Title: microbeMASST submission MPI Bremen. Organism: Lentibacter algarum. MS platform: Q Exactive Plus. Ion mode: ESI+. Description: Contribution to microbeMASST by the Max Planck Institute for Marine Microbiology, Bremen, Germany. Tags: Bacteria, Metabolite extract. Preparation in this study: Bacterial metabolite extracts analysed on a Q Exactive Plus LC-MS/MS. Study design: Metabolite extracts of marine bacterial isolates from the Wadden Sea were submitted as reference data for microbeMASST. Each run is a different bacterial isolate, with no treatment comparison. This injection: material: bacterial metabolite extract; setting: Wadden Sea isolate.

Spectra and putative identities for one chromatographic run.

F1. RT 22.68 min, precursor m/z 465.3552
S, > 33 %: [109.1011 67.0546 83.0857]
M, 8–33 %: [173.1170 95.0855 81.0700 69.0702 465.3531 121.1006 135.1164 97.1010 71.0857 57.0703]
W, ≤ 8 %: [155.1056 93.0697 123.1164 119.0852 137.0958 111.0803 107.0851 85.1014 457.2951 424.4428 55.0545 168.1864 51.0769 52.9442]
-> Ion formula probably C28H49O5+. Possibly formed in the source. Estimated probability 0.88.
Fragment ions: m/z 55.0545 C4H7+ | m/z 57.0703 C4H9+ | m/z 67.0546 C5H7+ | m/z 69.0702 C5H9+ | m/z 71.0857 C5H11+ | m/z 81.0700 C6H9+ | m/z 83.0857 C6H11+ | m/z 85.1014 C6H13+ | m/z 93.0697 C7H9+ | m/z 95.0855 C7H11+ | m/z 97.1010 C7H13+ | m/z 107.0851 C8H11+ | m/z 109.1011 C8H13+ | m/z 111.0803 C7H11O+ | m/z 119.0852 C9H11+ | m/z 121.1006 C9H13+ | m/z 123.1164 C9H15+ | m/z 135.1164 C10H15+ | m/z 137.0958 C9H13O+ | m/z 155.1056 C9H15O2+ | m/z 173.1170 C9H17O3+ | m/z 465.3531 C28H49O5+ (precursor)

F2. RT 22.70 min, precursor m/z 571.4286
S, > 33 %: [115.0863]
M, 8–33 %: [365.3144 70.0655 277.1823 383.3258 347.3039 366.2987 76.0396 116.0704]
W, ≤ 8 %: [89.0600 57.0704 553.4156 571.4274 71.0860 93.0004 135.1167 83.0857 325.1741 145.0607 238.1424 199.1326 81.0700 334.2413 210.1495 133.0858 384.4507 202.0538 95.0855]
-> C31H59N2O7+; most likely C31H58N2O7 as [M+H]+. No structure assigned. Likely class: Carboxylic acids and derivatives. Estimated probability 0.93.
Fragment ions: m/z 57.0704 C4H9+ | m/z 70.0655 C4H8N+ | m/z 76.0396 C2H6NO2+ | m/z 115.0863 C5H11N2O+ | m/z 116.0704 C5H10NO2+ | m/z 277.1823 C20H23N+• | m/z 347.3039 C22H39N2O+ | m/z 365.3144 C22H41N2O2+ | m/z 366.2987 C22H40NO3+ | m/z 383.3258 C22H43N2O3+ | m/z 571.4274 C31H59N2O7+ (precursor)

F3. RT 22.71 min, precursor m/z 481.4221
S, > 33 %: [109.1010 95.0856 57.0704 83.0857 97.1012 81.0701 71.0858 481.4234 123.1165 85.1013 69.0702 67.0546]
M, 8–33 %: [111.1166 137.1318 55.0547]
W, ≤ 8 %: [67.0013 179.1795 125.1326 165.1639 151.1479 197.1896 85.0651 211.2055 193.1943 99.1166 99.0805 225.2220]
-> Composition C30H57O4+; not identified further. Estimated probability 0.94.
Fragment ions: m/z 55.0547 C4H7+ | m/z 57.0704 C4H9+ | m/z 67.0546 C5H7+ | m/z 69.0702 C5H9+ | m/z 71.0858 C5H11+ | m/z 81.0701 C6H9+ | m/z 83.0857 C6H11+ | m/z 85.1013 C6H13+ | m/z 95.0856 C7H11+ | m/z 97.1012 C7H13+ | m/z 109.1010 C8H13+ | m/z 111.1166 C8H15+ | m/z 123.1165 C9H15+ | m/z 137.1318 C10H17+ | m/z 481.4234 C30H57O4+ (precursor)

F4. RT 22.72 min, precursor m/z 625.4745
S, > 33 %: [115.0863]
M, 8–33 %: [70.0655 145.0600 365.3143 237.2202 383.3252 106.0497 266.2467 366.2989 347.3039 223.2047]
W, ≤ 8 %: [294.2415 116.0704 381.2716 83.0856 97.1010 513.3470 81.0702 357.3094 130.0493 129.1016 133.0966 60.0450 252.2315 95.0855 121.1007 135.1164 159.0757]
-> C35H65N2O7+; most likely C35H64N2O7 as [M+H]+. No structure assigned. Likely class: Carboxylic acids and derivatives. Estimated probability 0.96.
Fragment ions: m/z 70.0655 C4H8N+ | m/z 81.0702 C6H9+ | m/z 83.0856 C6H11+ | m/z 97.1010 C7H13+ | m/z 106.0497 C3H8NO3+ | m/z 115.0863 C5H11N2O+ | m/z 116.0704 C5H10NO2+ | m/z 129.1016 C6H13N2O+ | m/z 130.0493 C5H8NO3+ | m/z 145.0600 C5H9N2O3+ | m/z 223.2047 C15H27O+ | m/z 237.2202 C16H29O+ | m/z 266.2467 C17H32NO+ | m/z 294.2415 C18H32NO2+ | m/z 347.3039 C22H39N2O+ | m/z 357.3094 C20H41N2O3+ | m/z 365.3143 C22H41N2O2+ | m/z 366.2989 C22H40NO3+ | m/z 383.3252 C22H43N2O3+

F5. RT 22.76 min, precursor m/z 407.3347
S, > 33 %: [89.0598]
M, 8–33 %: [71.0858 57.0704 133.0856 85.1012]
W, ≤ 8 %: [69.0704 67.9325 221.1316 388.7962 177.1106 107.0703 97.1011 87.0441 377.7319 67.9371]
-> Formula C22H46O6, ion [M+H]+. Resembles Laureth-5 (C(COCCOCCOCCCCCCCCCCCC)OCCOCCO) but not peak for peak; possibly an isomer. Chain isomers are possible. Belongs to Organic oxygen compounds / Organooxygen compounds.
Fragment ions: m/z 57.0704 C4H9+ | m/z 69.0704 C5H9+ | m/z 71.0858 C5H11+ | m/z 85.1012 C6H13+ | m/z 87.0441 C4H7O2+ | m/z 97.1011 C7H13+

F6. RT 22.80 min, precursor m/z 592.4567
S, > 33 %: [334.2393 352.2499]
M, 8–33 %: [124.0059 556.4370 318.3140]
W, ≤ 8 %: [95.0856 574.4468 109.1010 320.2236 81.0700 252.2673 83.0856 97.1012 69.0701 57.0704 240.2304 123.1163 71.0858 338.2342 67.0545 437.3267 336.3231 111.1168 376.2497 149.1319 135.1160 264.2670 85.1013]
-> C32H66NO6S+; most likely C32H65NO6S as [M+H]+. No structure assigned. Likely class: Fatty Acyls. Estimated probability 0.96.
Ranked candidates for C32H65NO6S [M+H]+: CC(C)CCCCCCCCCCCC(O)C(CS(=O)(=O)O)NC(=O)C(O)CCCCCCCCCCC(C)C 0.23 | CCCCCCCCCCCCCCC(O)C(CS(=O)(=O)O)NC(=O)C(O)CCCCCCCCCCCCC 0.03 | none of these 0.74
Fragment ions: m/z 81.0700 C6H9+ | m/z 95.0856 C7H11+ | m/z 109.1010 C8H13+ | m/z 124.0059 C2H6NO3S+ | m/z 252.2673 C17H34N+ | m/z 318.3140 C22H40N+ | m/z 320.2236 C16H34NO3S+ | m/z 334.2393 C17H36NO3S+ | m/z 352.2499 C17H38NO4S+ | m/z 556.4370 C32H62NO4S+ loss of 2 H2O | m/z 574.4468 C32H64NO5S+ loss of H2O

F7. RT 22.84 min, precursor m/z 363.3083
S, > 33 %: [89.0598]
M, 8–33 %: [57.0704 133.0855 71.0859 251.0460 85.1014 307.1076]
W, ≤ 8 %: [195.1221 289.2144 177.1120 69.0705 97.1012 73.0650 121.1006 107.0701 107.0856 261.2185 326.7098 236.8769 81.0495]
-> C20H42O5, [M+H]+: 3,6,9,12-Tetraoxatetracosan-1-ol or an isomer (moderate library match). CCCCCCCCCCCCOCCOCCOCCOCCO Chain, branch and double-bond positions are not determined.
Fragment ions: m/z 57.0704 C4H9+ | m/z 69.0705 C5H9+ | m/z 71.0859 C5H11+ | m/z 73.0650 C4H9O+ | m/z 85.1014 C6H13+ | m/z 97.1012 C7H13+ | m/z 107.0701 C4H11O3+ | m/z 195.1221 C8H19O5+

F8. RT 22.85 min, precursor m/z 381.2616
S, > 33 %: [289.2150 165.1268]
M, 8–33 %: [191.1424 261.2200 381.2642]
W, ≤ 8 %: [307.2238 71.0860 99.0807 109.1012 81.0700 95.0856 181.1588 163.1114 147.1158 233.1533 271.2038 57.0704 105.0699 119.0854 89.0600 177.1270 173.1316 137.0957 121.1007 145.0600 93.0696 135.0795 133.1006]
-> Composition C22H37O5+; not identified further. Estimated probability 0.99.
Fragment ions: m/z 71.0860 C5H11+ | m/z 99.0807 C6H11O+ | m/z 165.1268 C11H17O+ | m/z 191.1424 C13H19O+ | m/z 261.2200 C18H29O+ | m/z 289.2150 C19H29O2+ loss of C3H8O3 | m/z 381.2642 C22H37O5+ (precursor)

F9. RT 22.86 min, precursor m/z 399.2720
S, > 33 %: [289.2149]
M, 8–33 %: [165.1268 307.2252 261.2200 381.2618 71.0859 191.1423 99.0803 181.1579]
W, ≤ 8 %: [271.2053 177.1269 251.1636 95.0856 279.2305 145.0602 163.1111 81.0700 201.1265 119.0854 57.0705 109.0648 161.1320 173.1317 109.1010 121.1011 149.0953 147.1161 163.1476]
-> C22H39O6+; most likely C22H38O6 as [M+H]+. No structure assigned. Estimated probability 0.84.
Fragment ions: m/z 71.0859 C5H11+ | m/z 95.0856 C7H11+ | m/z 99.0803 C6H11O+ | m/z 165.1268 C11H17O+ | m/z 177.1269 C12H17O+ | m/z 181.1579 C12H21O+ | m/z 191.1423 C13H19O+ | m/z 251.1636 C15H23O3+ | m/z 261.2200 C18H29O+ | m/z 271.2053 C19H27O+ | m/z 279.2305 C18H31O2+ | m/z 289.2149 C19H29O2+ | m/z 307.2252 C19H31O3+ loss of C3H8O3 | m/z 381.2618 C22H37O5+ loss of H2O

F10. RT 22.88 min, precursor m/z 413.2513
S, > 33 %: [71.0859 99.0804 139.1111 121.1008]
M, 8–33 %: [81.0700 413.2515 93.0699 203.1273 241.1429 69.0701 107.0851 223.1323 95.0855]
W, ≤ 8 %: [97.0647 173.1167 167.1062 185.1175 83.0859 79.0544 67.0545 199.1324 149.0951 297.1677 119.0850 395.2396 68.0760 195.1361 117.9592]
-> Ion formula probably C22H37O7+. Estimated probability 0.82.
Fragment ions: m/z 67.0545 C5H7+ | m/z 69.0701 C5H9+ | m/z 71.0859 C5H11+ | m/z 79.0544 C6H7+ | m/z 81.0700 C6H9+ | m/z 83.0859 C6H11+ | m/z 93.0699 C7H9+ | m/z 95.0855 C7H11+ | m/z 97.0647 C6H9O+ | m/z 99.0804 C6H11O+ | m/z 107.0851 C8H11+ | m/z 119.0850 C9H11+ | m/z 121.1008 C9H13+ | m/z 139.1111 C9H15O+ | m/z 149.0951 C10H13O+ | m/z 167.1062 C10H15O2+ | m/z 173.1167 C9H17O3+ | m/z 185.1175 C10H17O3+ | m/z 199.1324 C11H19O3+ | m/z 203.1273 C10H19O4+ | m/z 223.1323 C13H19O3+ | m/z 241.1429 C13H21O4+ | m/z 413.2515 C22H37O7+ (precursor)

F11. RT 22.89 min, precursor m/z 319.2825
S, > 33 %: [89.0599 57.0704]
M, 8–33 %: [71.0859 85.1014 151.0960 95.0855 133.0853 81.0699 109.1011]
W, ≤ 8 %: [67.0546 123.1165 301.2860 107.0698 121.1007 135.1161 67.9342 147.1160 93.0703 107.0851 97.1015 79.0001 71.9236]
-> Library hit: Triethylene Glycol Monododecyl Ether; C18H38O4; [M+H]+; CCCCCCCCCCCCOCCOCCOCCO. Chain, branch and double-bond positions are not determined.
Fragment ions: m/z 57.0704 C4H9+ | m/z 71.0859 C5H11+ | m/z 85.1014 C6H13+ | m/z 97.1015 C7H13+ | m/z 107.0698 C4H11O3+ | m/z 151.0960 C6H15O4+

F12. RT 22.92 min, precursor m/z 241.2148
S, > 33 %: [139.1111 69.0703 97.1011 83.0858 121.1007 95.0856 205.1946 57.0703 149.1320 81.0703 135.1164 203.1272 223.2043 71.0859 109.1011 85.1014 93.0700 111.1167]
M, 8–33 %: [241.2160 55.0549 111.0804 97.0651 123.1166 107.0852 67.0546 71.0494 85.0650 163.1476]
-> Composition C15H29O2+; not identified further. Estimated probability 1.00.
Fragment ions: m/z 55.0549 C4H7+ | m/z 57.0703 C4H9+ | m/z 67.0546 C5H7+ | m/z 69.0703 C5H9+ | m/z 71.0494 C4H7O+ | m/z 71.0859 C5H11+ | m/z 81.0703 C6H9+ | m/z 83.0858 C6H11+ | m/z 85.0650 C5H9O+ | m/z 85.1014 C6H13+ | m/z 93.0700 C7H9+ | m/z 95.0856 C7H11+ | m/z 97.0651 C6H9O+ | m/z 97.1011 C7H13+ | m/z 107.0852 C8H11+ | m/z 109.1011 C8H13+ | m/z 111.0804 C7H11O+ | m/z 111.1167 C8H15+ | m/z 121.1007 C9H13+ | m/z 123.1166 C9H15+ | m/z 139.1111 C9H15O+ | m/z 163.1476 C12H19+ loss of C3H10O2 | m/z 205.1946 C15H25+ loss of 2 H2O | m/z 241.2160 C15H29O2+ (precursor)
